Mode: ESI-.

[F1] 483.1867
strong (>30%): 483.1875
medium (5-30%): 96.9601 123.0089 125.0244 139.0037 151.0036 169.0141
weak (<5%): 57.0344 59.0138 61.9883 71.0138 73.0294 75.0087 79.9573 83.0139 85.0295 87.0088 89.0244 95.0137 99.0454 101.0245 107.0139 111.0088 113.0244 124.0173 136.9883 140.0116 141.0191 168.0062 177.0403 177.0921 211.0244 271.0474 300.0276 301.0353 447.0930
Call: Likely formula C23H32O11 ([M-H]-, ion C23H31O11-). Energy setting: 27.5.
Fragment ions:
- 57.0344 C3H5O-
- 59.0138 C2H3O2-
- 71.0138 C3H3O2-
- 73.0294 C3H5O2-
- 75.0087 C2H3O3-
- 83.0139 C4H3O2-
- 85.0295 C4H5O2-
- 87.0088 C3H3O3-
- 89.0244 C3H5O3-
- 95.0137 C5H3O2-
- 99.0454 C5H7O2-
- 101.0245 C4H5O3-
- 111.0088 C5H3O3-
- 113.0244 C5H5O3-
- 125.0244 C6H5O3-
- 140.0116 C6H4O4-•
- 141.0191 C6H5O4-
- 168.0062 C7H4O5-•
- 169.0141 C7H5O5-
- 177.0403 C6H9O6-
- 177.0921 C11H13O2-
- 211.0244 C9H7O6-
- 271.0474 C11H11O8-
- 483.1875 C23H31O11- (precursor)
Structure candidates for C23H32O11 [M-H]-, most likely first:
- CC(C)(O)C1CC=C(COC2OC(COC(=O)c3cc(O)c(O)c(O)c3)C(O)C(O)C2O)CC1 10%
- CC1(C)OC2(C)CCC1CC2OC1OC(COC(=O)c2cc(O)c(O)c(O)c2)C(O)C(O)C1O 6%
- not listed 84%

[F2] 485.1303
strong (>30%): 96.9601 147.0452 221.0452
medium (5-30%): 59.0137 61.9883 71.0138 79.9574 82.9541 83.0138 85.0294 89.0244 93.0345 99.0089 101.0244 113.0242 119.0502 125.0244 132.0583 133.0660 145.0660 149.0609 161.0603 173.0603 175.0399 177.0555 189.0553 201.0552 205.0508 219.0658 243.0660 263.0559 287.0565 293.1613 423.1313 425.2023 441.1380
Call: The ion is C21H25O13-. Energy setting: 27.5.
Fragment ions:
- 59.0137 C2H3O2-
- 71.0138 C3H3O2-
- 83.0138 C4H3O2-
- 85.0294 C4H5O2-
- 89.0244 C3H5O3-
- 93.0345 C6H5O-
- 99.0089 C4H3O3-
- 101.0244 C4H5O3-
- 113.0242 C5H5O3-
- 119.0502 C8H7O-
- 125.0244 C6H5O3-
- 133.0660 C9H9O-
- 145.0660 C10H9O-
- 147.0452 C9H7O2-
- 149.0609 C9H9O2-
- 161.0603 C10H9O2-
- 173.0603 C11H9O2-
- 175.0399 C10H7O3-
- 177.0555 C10H9O3-
- 189.0553 C11H9O3-
- 201.0552 C12H9O3-
- 205.0508 C11H9O4-
- 221.0452 C11H9O5-
- 243.0660 C14H11O4-
- 263.0559 C13H11O6-
- 287.0565 C15H11O6-
- 423.1313 C20H23O10-

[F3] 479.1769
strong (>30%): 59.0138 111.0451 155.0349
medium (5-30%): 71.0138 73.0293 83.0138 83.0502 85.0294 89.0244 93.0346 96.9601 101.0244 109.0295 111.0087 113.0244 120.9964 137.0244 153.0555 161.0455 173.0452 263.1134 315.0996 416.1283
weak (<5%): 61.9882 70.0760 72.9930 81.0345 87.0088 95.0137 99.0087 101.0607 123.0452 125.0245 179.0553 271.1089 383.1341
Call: The ion is C20H31O13-. Energy setting: 27.5.
Fragment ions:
- 59.0138 C2H3O2-
- 71.0138 C3H3O2-
- 73.0293 C3H5O2-
- 81.0345 C5H5O-
- 83.0138 C4H3O2-
- 83.0502 C5H7O-
- 85.0294 C4H5O2-
- 89.0244 C3H5O3-
- 93.0346 C6H5O-
- 99.0087 C4H3O3-
- 101.0244 C4H5O3-
- 109.0295 C6H5O2-
- 111.0087 C5H3O3-
- 111.0451 C6H7O2-
- 113.0244 C5H5O3-
- 137.0244 C7H5O3-
- 153.0555 C8H9O3-
- 155.0349 C7H7O4-
- 161.0455 C6H9O5-
- 173.0452 C7H9O5-
- 263.1134 C11H19O7-

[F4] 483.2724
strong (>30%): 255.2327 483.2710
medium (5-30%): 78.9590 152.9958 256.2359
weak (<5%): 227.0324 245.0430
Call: Level 3: LPG 16:0 | C22H45O9P | [M-H]-. Energy setting: 27.5.
Fragment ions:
- 78.9590 O3P-
- 152.9958 C3H6O5P-
- 255.2327 C16H31O2-
- 483.2710 C22H44O9P- (precursor)

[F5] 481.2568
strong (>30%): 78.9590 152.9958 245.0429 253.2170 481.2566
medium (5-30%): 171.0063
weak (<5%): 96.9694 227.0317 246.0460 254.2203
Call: Fragments are those of a lysophosphatidylglycerol. Mass fits LPG 16:1, C22H43O9P, as [M-H]-. Energy setting: 27.5.
Fragment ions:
- 78.9590 O3P-
- 96.9694 H2O4P-
- 152.9958 C3H6O5P-
- 171.0063 C3H8O6P-
- 245.0429 C6H14O8P-
- 253.2170 C16H29O2-
- 481.2566 C22H42O9P- (precursor)

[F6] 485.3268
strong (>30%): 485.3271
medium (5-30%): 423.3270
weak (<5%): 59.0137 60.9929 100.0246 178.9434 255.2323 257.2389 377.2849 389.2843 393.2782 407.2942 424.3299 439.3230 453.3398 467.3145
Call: The ion is C30H45O5-. Likely class: Prenol lipids. Energy setting: 27.5.
Fragment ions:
- 59.0137 C2H3O2-
- 60.9929 CHO3-
- 377.2849 C27H37O-
- 389.2843 C28H37O-
- 423.3270 C29H43O2-
- 439.3230 C29H43O3-
- 485.3271 C30H45O5- (precursor)

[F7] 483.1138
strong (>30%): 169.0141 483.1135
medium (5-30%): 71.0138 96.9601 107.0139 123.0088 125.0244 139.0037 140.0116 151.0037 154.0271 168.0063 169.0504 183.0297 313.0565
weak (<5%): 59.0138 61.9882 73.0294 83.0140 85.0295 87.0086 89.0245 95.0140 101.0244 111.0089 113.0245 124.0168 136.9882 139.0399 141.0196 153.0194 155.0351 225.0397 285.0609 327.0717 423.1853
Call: The ion is C21H23O13-. Likely class: Organooxygen compounds. Energy setting: 27.5.
Fragment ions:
- 59.0138 C2H3O2-
- 71.0138 C3H3O2-
- 73.0294 C3H5O2-
- 83.0140 C4H3O2-
- 85.0295 C4H5O2-
- 87.0086 C3H3O3-
- 89.0245 C3H5O3-
- 95.0140 C5H3O2-
- 101.0244 C4H5O3-
- 111.0089 C5H3O3-
- 113.0245 C5H5O3-
- 125.0244 C6H5O3-
- 139.0399 C7H7O3-
- 140.0116 C6H4O4-•
- 141.0196 C6H5O4-
- 153.0194 C7H5O4-
- 154.0271 C7H6O4-•
- 155.0351 C7H7O4-
- 168.0063 C7H4O5-•
- 169.0141 C7H5O5-
- 169.0504 C8H9O4-
- 183.0297 C8H7O5-
- 313.0565 C13H13O9-
- 327.0717 C14H15O9-
- 483.1135 C21H23O13- (precursor)

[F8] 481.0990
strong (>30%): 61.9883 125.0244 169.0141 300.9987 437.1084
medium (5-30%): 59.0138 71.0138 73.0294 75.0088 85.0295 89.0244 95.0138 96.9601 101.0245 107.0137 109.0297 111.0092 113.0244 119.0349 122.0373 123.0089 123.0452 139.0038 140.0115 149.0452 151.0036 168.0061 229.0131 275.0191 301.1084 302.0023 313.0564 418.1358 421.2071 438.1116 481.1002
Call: The ion is C21H21O13-. Energy setting: 27.5.
Fragment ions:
- 59.0138 C2H3O2-
- 71.0138 C3H3O2-
- 73.0294 C3H5O2-
- 75.0088 C2H3O3-
- 85.0295 C4H5O2-
- 89.0244 C3H5O3-
- 95.0138 C5H3O2-
- 101.0245 C4H5O3-
- 109.0297 C6H5O2-
- 111.0092 C5H3O3-
- 113.0244 C5H5O3-
- 119.0349 C4H7O4-
- 123.0452 C7H7O2-
- 125.0244 C6H5O3-
- 149.0452 C5H9O5-
- 169.0141 C7H5O5-
- 301.1084 C17H17O5-
- 313.0564 C13H13O9-
- 437.1084 C20H21O11-
- 481.1002 C21H21O13- (precursor)

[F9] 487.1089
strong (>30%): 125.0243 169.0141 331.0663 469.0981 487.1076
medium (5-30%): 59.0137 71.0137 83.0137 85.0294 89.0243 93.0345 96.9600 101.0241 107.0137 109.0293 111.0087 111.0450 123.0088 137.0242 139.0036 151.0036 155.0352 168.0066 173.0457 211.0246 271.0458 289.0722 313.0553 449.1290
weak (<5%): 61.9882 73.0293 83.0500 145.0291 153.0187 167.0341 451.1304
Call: Likely formula C20H24O14 ([M-H]-, ion C20H23O14-). Energy setting: 27.5.
Fragment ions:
- 59.0137 C2H3O2-
- 71.0137 C3H3O2-
- 73.0293 C3H5O2-
- 83.0137 C4H3O2-
- 83.0500 C5H7O-
- 85.0294 C4H5O2-
- 89.0243 C3H5O3-
- 93.0345 C6H5O-
- 101.0241 C4H5O3-
- 109.0293 C6H5O2-
- 111.0087 C5H3O3-
- 111.0450 C6H7O2-
- 125.0243 C6H5O3-
- 137.0242 C7H5O3-
- 145.0291 C9H5O2-
- 155.0352 C7H7O4-
- 169.0141 C7H5O5-
- 173.0457 C7H9O5-
- 211.0246 C9H7O6-
- 271.0458 C11H11O8-
- 289.0722 C15H13O6-
- 469.0981 C20H21O13-
- 487.1076 C20H23O14- (precursor)

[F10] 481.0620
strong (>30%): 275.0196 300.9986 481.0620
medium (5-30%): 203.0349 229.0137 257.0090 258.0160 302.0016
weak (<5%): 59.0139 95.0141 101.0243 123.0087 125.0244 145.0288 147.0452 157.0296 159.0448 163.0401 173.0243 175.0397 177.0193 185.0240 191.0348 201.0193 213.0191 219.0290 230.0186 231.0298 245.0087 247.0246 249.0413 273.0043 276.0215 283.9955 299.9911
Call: Likely formula C20H18O14 ([M-H]-, ion C20H17O14-). Likely class: Tannins. Energy setting: 27.5.
Fragment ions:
- 203.0349 C11H7O4-
- 231.0298 C12H7O5-
- 275.0196 C13H7O7-
- 481.0620 C20H17O14- (precursor)

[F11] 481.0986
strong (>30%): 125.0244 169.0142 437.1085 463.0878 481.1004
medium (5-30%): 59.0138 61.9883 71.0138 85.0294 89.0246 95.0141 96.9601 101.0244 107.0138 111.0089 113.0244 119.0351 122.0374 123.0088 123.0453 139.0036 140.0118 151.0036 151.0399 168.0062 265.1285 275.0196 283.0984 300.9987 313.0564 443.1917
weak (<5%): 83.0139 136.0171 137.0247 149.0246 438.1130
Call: The ion is C21H21O13-. Energy setting: 27.5.
Fragment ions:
- 59.0138 C2H3O2-
- 71.0138 C3H3O2-
- 83.0139 C4H3O2-
- 85.0294 C4H5O2-
- 89.0246 C3H5O3-
- 95.0141 C5H3O2-
- 101.0244 C4H5O3-
- 111.0089 C5H3O3-
- 113.0244 C5H5O3-
- 119.0351 C4H7O4-
- 122.0374 C7H6O2-•
- 123.0453 C7H7O2-
- 125.0244 C6H5O3-
- 137.0247 C7H5O3-
- 149.0246 C8H5O3-
- 151.0399 C8H7O3-
- 168.0062 C7H4O5-•
- 169.0142 C7H5O5-
- 275.0196 C13H7O7-
- 283.0984 C17H15O4-
- 313.0564 C13H13O9-
- 437.1085 C20H21O11-
- 463.0878 C21H19O12-
- 481.1004 C21H21O13- (precursor)

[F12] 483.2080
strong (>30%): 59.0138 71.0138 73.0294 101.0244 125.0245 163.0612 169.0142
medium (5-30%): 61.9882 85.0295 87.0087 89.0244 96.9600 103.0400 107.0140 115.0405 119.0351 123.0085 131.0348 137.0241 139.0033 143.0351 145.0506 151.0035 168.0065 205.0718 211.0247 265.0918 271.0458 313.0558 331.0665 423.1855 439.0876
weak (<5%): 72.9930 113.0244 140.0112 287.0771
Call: The ion is C20H35O13-. Energy setting: 27.5.
Fragment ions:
- 59.0138 C2H3O2-
- 71.0138 C3H3O2-
- 72.9930 C2HO3-
- 73.0294 C3H5O2-
- 85.0295 C4H5O2-
- 87.0087 C3H3O3-
- 89.0244 C3H5O3-
- 101.0244 C4H5O3-
- 103.0400 C4H7O3-
- 113.0244 C5H5O3-
- 115.0405 C5H7O3-
- 119.0351 C4H7O4-
- 125.0245 C6H5O3-
- 131.0348 C5H7O4-
- 137.0241 C7H5O3-
- 143.0351 C6H7O4-
- 145.0506 C6H9O4-
- 163.0612 C6H11O5-
- 169.0142 C7H5O5-
- 205.0718 C8H13O6-
- 211.0247 C9H7O6-

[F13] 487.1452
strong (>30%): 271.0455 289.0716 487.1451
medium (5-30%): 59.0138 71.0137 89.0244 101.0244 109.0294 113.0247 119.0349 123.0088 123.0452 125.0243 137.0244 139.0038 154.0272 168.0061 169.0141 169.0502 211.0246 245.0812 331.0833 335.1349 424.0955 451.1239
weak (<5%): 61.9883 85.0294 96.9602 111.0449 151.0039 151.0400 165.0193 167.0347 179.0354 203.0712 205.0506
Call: The ion is C21H27O13-. Energy setting: 27.5.
Fragment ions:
- 59.0138 C2H3O2-
- 71.0137 C3H3O2-
- 85.0294 C4H5O2-
- 89.0244 C3H5O3-
- 101.0244 C4H5O3-
- 109.0294 C6H5O2-
- 111.0449 C6H7O2-
- 113.0247 C5H5O3-
- 119.0349 C4H7O4-
- 123.0452 C7H7O2-
- 125.0243 C6H5O3-
- 137.0244 C7H5O3-
- 151.0400 C8H7O3-
- 154.0272 C7H6O4-•
- 165.0193 C8H5O4-
- 167.0347 C8H7O4-
- 168.0061 C7H4O5-•
- 169.0141 C7H5O5-
- 169.0502 C8H9O4-
- 179.0354 C9H7O4-
- 203.0712 C12H11O3-
- 205.0506 C11H9O4-
- 211.0246 C9H7O6-
- 271.0455 C11H11O8-
- 289.0716 C15H13O6-
- 335.1349 C14H23O9-
- 451.1239 C21H23O11-
- 487.1451 C21H27O13- (precursor)

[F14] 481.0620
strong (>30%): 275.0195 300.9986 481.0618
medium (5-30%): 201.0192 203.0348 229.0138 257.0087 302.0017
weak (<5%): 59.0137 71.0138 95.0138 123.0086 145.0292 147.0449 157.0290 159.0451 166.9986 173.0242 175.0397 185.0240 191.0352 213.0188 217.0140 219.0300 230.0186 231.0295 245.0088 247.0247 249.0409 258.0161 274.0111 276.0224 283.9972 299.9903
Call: Likely formula C20H18O14 ([M-H]-, ion C20H17O14-). Likely class: Tannins. Energy setting: 27.5.
Fragment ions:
- 203.0348 C11H7O4-
- 231.0295 C12H7O5-
- 275.0195 C13H7O7-
- 481.0618 C20H17O14- (precursor)

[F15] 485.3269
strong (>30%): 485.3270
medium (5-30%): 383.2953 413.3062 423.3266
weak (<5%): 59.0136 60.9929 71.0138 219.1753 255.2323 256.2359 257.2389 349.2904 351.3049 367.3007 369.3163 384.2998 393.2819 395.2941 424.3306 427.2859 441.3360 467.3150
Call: The ion is C30H45O5-. Likely class: Prenol lipids. Energy setting: 27.5.
Fragment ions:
- 71.0138 C3H3O2-
- 349.2904 C26H37-
- 383.2953 C26H39O2-
- 413.3062 C27H41O3-
- 423.3266 C29H43O2-
- 485.3270 C30H45O5- (precursor)

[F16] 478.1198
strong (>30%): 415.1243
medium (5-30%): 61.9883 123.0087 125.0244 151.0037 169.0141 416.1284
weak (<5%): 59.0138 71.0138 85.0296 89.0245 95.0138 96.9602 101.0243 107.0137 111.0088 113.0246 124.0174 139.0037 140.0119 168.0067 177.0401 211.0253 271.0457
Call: Ion C18H24NO14-; neutral C18H25NO14, RDBE 7; structure open. Energy setting: 27.5.
Fragment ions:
- 125.0244 C6H5O3-
- 169.0141 C7H5O5-

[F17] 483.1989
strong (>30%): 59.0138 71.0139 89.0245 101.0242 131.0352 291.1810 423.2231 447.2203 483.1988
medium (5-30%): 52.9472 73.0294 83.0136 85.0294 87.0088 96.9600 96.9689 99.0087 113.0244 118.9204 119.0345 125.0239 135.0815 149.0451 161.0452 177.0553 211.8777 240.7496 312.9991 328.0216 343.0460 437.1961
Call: The ion is C21H36ClO10-. Likely class: Prenol lipids. Energy setting: 27.5.
Fragment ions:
- 59.0138 C2H3O2-
- 71.0139 C3H3O2-
- 73.0294 C3H5O2-
- 83.0136 C4H3O2-
- 85.0294 C4H5O2-
- 87.0088 C3H3O3-
- 89.0245 C3H5O3-
- 99.0087 C4H3O3-
- 101.0242 C4H5O3-
- 113.0244 C5H5O3-
- 119.0345 C4H7O4-
- 125.0239 C6H5O3-
- 131.0352 C5H7O4-
- 135.0815 C9H11O-
- 149.0451 C5H9O5-
- 161.0452 C6H9O5-
- 177.0553 C10H9O3-
- 291.1810 C14H27O6-
- 328.0216 C10H13ClO10-•
- 423.2231 C19H35O10-
- 437.1961 C20H34ClO8-
- 483.1988 C21H36ClO10- (precursor)

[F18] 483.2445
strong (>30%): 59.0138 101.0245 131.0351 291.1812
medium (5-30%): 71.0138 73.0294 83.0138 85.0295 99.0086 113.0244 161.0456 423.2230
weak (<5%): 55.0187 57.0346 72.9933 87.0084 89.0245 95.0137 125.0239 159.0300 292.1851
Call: Likely formula C19H36O10 ([M+CH3COO]-, ion C21H39O12-). Likely class: Fatty Acyls. Energy setting: 27.5.
Fragment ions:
- 59.0138 C2H3O2-
- 71.0138 C3H3O2-
- 73.0294 C3H5O2-
- 83.0138 C4H3O2-
- 85.0295 C4H5O2-
- 99.0086 C4H3O3-
- 101.0245 C4H5O3-
- 113.0244 C5H5O3-
- 131.0351 C5H7O4-
- 161.0456 C6H9O5-
- 291.1812 C14H27O6-
- 423.2230 C19H35O10-
Structure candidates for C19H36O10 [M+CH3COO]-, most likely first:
- CCCCCCCCOC1OC(COC2OCC(O)C(O)C2O)C(O)C(O)C1O 10%
- not listed 90%

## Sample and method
Organism listed for the study: Camellia sinensis
Instrument: Q Exactive
Data set: Reference metabolome of Camellia sinensis, several tissues, redundant spectra removed
